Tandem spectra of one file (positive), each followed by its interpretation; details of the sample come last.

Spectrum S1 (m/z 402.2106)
102.0909	6	C5H12NO+
123.1218	5
133.9659	5
145.0488	21
146.0573	9
162.0772	5	C6H12NO4+
202.1076	100	C9H16NO4+
228.1251	12	C11H18NO4+ (loss of C8H14O4)
393.9732	4
402.2128	10	precursor
Identity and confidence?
C19H32NO8+; most likely C19H31NO8 as [M+H]+. No structure assigned. RT = 137 s.
Ranked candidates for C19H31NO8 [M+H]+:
- CC1(C)CC(OC(=O)CCC(=O)O)CC(C)(C)N1CCOC(=O)CCC(=O)O (in silico) 0.22
- something else 0.78

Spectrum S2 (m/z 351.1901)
105.0718	6
132.0811	52	C9H10N+
133.0833	5
135.0820	5	C9H11O+
192.1023	100	C11H14NO2+ (loss of C7H13NO3)
193.1064	11
Identity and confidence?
C18H27N2O5+; most likely C18H26N2O5 as [M+H]+. No structure assigned. Likely class: Carboxylic acids and derivatives. RT = 211 s.
Ranked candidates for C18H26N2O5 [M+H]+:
- CC(C)CC(NC(=O)C(Cc1ccccc1)NCCC(=O)O)C(=O)O 0.37
- something else 0.63

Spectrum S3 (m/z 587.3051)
116.0708	8	C5H10NO2+
178.0512	5	C9H8NO3+
213.1236	100	C10H17N2O3+
214.1273	10
232.0965	5
234.1118	92
235.1145	15
262.1067	25
263.1095	4
What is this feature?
Ion formula C30H43N4O8+; adduct and structure open. This ion alone may not settle the call. RT = 240 s

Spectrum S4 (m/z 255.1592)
109.1031	51
111.0832	27
125.0968	41	C8H13O+ (loss of C6H10O3)
137.0955	35	C9H13O+ (loss of C5H10O3)
139.0768	54	C8H11O2+ (loss of C6H12O2)
149.1345	54
151.1492	30	C11H19+ (loss of C3H4O4)
167.1448	43	C11H19O+ (loss of C3H4O3)
191.1443	30	C13H19O+ (loss of CH2O2 + H2O)
195.1382	100	C12H19O2+ (loss of C2H4O2)
Which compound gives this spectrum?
Ion formula C14H23O4+; adduct and structure open. RT = 282 s

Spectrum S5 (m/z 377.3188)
107.0866	12	C8H11+
149.1334	12	C11H17+
157.1018	100	C12H13+
158.1025	11
159.1176	69	C12H15+
171.1189	10
253.1913	10
311.2954	15
368.3541	12
377.3191	52	precursor
Which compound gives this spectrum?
Ion formula C28H41+; adduct and structure open. This ion alone may not settle the call. RT = 432 s

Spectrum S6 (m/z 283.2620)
97.1021	53	C7H13+ (loss of C11H22O2)
107.0870	51	C8H11+ (loss of C10H24O2)
109.1004	48
121.1021	100	C9H13+ (loss of C9H22O2)
123.1161	30
135.1180	92	C10H15+ (loss of C8H20O2)
149.1326	44	C11H17+ (loss of C7H18O2)
163.1489	40
177.1620	36
247.2398	30
Annotation?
C18H35O2+; most likely C18H34O2 as [M+H]+. No structure assigned. RT = 466 s

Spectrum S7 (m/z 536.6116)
284.3313	3	C19H42N+
285.3337	1
534.5986	2
536.6113	100	precursor
Annotation?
Ion formula C37H78N+; adduct and structure open. Likely class: Organonitrogen compounds. RT = 496 s.
Ranked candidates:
- N-methyl-N-octadecyloctadecan-1-amine, CCCCCCCCCCCCCCCCCCN(C)CCCCCCCCCCCCCCCCCC as [M+H]+ 0.37
- heptadecyl-dimethyl-octadecylazanium, CCCCCCCCCCCCCCCCCC[N+](C)(C)CCCCCCCCCCCCCCCCC as [M]+ 0.19
- something else 0.44

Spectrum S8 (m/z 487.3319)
255.2291	6
263.0842	38	C14H16O3P+
264.0834	5
319.1466	78	C18H24O3P+ (loss of C12H24)
320.1526	15
375.1567	7
375.2076	100	C22H32O3P+ (loss of C8H16)
376.2073	23
431.2746	7	C26H40O3P+ (loss of C4H8)
485.3735	5
What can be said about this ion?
C30H48O3P+; most likely C30H47O3P as [M+H]+. No structure assigned. Likely class: Benzene and substituted derivatives. RT = 518 s.
Ranked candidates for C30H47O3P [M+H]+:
- CCP(=O)(Oc1ccc(C(C)(C)C)cc1C(C)(C)C)Oc1ccc(C(C)(C)C)cc1C(C)(C)C (in silico) 0.08
- bis(2,4-ditert-butyl-6-methylphenyl) hydrogen phosphite, Cc1cc(C(C)(C)C)cc(C(C)(C)C)c1OP(O)Oc1c(C)cc(C(C)(C)C)cc1C(C)(C)C 0.06
- bis(2,4-ditert-butylphenyl) ethyl phosphite, CCOP(Oc1ccc(C(C)(C)C)cc1C(C)(C)C)Oc1ccc(C(C)(C)C)cc1C(C)(C)C 0.04
- bis(2,6-ditert-butyl-4-methylphenyl) hydrogen phosphite, Cc1cc(C(C)(C)C)c(OP(O)Oc2c(C(C)(C)C)cc(C)cc2C(C)(C)C)c(C(C)(C)C)c1 0.04
- something else 0.78

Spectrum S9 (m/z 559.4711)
95.0869	99	C7H11+
109.1009	61	C8H13+
121.1018	49	C9H13+
123.1172	54	C9H15+
135.1178	48	C10H15+
137.1341	55	C10H17+
149.1332	54	C11H17+
159.1182	40	C12H15+
173.1345	64
279.2314	100	C18H31O2+
Best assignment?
Ion formula C36H63O4+; adduct and structure open. Likely class: Fatty Acyls. RT = 535 s

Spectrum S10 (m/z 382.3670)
282.3167	59	C19H40N+ (loss of C5H8O2)
283.3210	8
284.3274	5
296.3307	10	C20H42N+ (loss of C4H6O2)
326.3474	10
340.3582	100	C22H46NO+ (loss of C2H2O)
341.3586	21
342.3655	8
380.3923	13
380.4329	5
What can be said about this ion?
Ion formula C24H48NO2+; adduct and structure open. RT = 561 s

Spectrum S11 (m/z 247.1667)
107.0626	7
124.0877	100	C6H10N3+ (loss of C6H9N3)
125.0900	6
148.0870	20	C8H10N3+ (loss of C4H9N3)
149.0883	7
165.1135	15	C8H13N4+ (loss of C4H6N2)
What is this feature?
Ion formula C12H19N6+; adduct and structure open. This ion alone may not settle the call. RT = 733 s

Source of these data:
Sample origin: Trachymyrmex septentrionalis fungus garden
Mass spectrometer: maXis
Extract: dichloromethane:methanol 2:1
Method: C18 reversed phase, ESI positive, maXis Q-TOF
Material: fungus garden
Title: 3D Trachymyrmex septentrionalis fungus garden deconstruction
